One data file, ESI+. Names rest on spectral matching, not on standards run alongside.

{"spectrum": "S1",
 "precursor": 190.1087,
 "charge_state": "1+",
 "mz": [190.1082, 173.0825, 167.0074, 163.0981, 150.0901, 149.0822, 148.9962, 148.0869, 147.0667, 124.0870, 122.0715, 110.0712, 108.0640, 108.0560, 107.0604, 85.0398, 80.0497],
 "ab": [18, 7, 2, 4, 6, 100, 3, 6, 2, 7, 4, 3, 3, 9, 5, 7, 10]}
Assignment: Composition C9H12N5+; not identified further. Retention time: 780 s.

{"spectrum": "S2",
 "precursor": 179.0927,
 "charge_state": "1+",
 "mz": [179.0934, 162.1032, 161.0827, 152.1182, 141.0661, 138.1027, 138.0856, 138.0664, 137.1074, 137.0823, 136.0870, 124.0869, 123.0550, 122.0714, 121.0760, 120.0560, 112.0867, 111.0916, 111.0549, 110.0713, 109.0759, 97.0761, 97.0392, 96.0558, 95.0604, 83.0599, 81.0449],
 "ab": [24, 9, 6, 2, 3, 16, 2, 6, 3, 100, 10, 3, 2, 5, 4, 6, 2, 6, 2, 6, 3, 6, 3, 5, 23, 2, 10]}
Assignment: Composition C8H11N4O+; not identified further. Retention time: 780 s.

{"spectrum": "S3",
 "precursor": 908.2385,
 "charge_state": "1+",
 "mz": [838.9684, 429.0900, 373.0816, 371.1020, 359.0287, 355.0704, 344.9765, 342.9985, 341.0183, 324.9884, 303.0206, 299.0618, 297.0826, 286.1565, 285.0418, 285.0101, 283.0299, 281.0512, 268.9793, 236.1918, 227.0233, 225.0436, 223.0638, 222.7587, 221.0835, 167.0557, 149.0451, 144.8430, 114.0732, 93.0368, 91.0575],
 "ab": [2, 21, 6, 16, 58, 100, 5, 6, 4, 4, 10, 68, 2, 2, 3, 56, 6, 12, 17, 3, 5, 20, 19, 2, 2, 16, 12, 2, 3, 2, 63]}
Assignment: Unknown. Retention time: 781 s.

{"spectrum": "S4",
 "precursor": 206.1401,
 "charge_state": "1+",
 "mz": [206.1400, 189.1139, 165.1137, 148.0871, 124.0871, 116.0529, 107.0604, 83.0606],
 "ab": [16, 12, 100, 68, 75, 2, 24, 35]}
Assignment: Main product ions: 165.1137 C8H13N4+, 148.0871 C8H10N3+, 124.0871 C6H10N3+, 83.0606 C4H7N2+. Composition C10H16N5+; not identified further. Retention time: 785 s.

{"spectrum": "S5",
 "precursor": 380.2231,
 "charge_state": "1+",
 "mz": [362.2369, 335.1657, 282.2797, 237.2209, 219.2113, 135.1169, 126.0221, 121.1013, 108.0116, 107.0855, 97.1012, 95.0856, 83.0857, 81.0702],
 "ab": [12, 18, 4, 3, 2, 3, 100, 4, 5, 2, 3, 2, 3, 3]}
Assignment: No annotation. Retention time: 785 s.

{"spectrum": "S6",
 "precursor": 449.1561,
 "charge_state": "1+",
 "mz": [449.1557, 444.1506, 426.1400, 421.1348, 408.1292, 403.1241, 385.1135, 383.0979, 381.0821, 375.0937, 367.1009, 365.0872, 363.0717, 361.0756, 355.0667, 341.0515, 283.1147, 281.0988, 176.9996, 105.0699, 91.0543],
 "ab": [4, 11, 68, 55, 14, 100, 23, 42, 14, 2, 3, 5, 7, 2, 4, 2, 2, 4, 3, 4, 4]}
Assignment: No confident match or formula. Retention time: 787 s.

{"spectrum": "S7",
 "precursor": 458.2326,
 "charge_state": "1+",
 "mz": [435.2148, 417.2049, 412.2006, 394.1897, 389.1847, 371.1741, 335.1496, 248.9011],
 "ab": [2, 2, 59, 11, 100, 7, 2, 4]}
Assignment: No annotation. Retention time: 788 s.

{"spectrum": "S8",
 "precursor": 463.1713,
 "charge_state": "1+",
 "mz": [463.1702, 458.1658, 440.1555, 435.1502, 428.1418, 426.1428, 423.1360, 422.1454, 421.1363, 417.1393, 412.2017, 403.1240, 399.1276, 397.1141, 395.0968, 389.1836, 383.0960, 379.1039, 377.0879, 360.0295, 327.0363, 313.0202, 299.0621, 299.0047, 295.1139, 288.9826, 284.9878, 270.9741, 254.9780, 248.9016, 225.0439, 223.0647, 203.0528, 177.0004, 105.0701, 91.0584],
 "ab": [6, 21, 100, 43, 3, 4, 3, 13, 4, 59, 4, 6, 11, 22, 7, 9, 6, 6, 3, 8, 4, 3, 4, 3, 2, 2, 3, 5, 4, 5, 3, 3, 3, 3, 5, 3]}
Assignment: Unassigned. Retention time: 788 s.

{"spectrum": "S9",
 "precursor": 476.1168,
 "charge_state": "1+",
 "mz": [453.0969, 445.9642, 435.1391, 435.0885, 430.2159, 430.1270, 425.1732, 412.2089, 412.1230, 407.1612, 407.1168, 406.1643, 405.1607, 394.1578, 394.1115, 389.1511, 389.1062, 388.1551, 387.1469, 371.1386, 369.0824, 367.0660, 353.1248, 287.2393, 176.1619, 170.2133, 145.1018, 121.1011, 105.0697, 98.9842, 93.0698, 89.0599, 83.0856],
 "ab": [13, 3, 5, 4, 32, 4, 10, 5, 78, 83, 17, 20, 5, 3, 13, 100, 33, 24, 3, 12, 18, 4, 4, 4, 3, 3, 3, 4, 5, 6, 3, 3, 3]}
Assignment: No annotation. Retention time: 788 s.

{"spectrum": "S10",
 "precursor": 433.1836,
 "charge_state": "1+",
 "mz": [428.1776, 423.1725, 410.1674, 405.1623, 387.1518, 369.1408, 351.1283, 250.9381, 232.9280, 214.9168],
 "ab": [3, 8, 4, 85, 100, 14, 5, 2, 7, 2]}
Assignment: No annotation. Retention time: 791 s.

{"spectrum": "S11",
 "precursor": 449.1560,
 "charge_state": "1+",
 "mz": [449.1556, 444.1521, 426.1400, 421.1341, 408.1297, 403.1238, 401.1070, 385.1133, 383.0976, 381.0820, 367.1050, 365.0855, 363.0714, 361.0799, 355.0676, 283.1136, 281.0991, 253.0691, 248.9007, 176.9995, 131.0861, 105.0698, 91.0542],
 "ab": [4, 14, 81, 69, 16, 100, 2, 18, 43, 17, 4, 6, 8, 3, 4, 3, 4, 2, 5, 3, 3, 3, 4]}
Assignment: Unassigned. Retention time: 792 s.

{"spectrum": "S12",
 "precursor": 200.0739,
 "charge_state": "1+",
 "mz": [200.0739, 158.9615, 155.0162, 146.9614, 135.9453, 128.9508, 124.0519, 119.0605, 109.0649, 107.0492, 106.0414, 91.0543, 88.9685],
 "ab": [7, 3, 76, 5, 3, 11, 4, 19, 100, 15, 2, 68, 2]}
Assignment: Composition C9H14NO2S+; not identified further. Class: Benzene and substituted derivatives. Retention time: 855 s.

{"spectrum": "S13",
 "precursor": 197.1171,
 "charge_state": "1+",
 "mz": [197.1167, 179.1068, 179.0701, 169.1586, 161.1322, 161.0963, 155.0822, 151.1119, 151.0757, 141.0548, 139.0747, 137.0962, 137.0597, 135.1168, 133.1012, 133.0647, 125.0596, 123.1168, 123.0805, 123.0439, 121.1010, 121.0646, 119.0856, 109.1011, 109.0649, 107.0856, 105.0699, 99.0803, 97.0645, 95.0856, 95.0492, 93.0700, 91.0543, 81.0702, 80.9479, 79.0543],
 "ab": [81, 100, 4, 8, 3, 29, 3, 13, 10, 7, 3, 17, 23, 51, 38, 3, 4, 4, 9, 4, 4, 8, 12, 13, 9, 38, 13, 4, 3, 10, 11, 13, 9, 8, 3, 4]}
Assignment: Putatively Loliolide (C11H16O3, [M+H]+): CC1(C)CC(O)CC2(C)OC(=O)C=C12 No standard was run, so an isomer is possible. (Organoheterocyclic compounds / Benzofurans). Retention time: 856 s.

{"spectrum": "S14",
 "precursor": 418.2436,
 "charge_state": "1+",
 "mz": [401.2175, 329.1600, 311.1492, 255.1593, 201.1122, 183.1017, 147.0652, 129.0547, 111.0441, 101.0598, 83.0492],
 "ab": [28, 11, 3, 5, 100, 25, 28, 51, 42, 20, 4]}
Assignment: [M+NH4]+ of C20H32O8. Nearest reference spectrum (AA-BD)2 cylic, O=C1CCCCC(=O)OCCCCOC(=O)CCCCC(=O)OCCCCO1; the fit is partial, so an isomer is as likely. Retention time: 864 s.

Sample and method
Source given for the study: environmental samples
Acquired on: Q Exactive
Study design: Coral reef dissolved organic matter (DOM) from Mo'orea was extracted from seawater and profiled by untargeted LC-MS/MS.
Method: Q Exactive LC-MS/MS, PPL extract
Material: seawater DOM (PPL extract)
Setting: coral reef, Mo'orea
Data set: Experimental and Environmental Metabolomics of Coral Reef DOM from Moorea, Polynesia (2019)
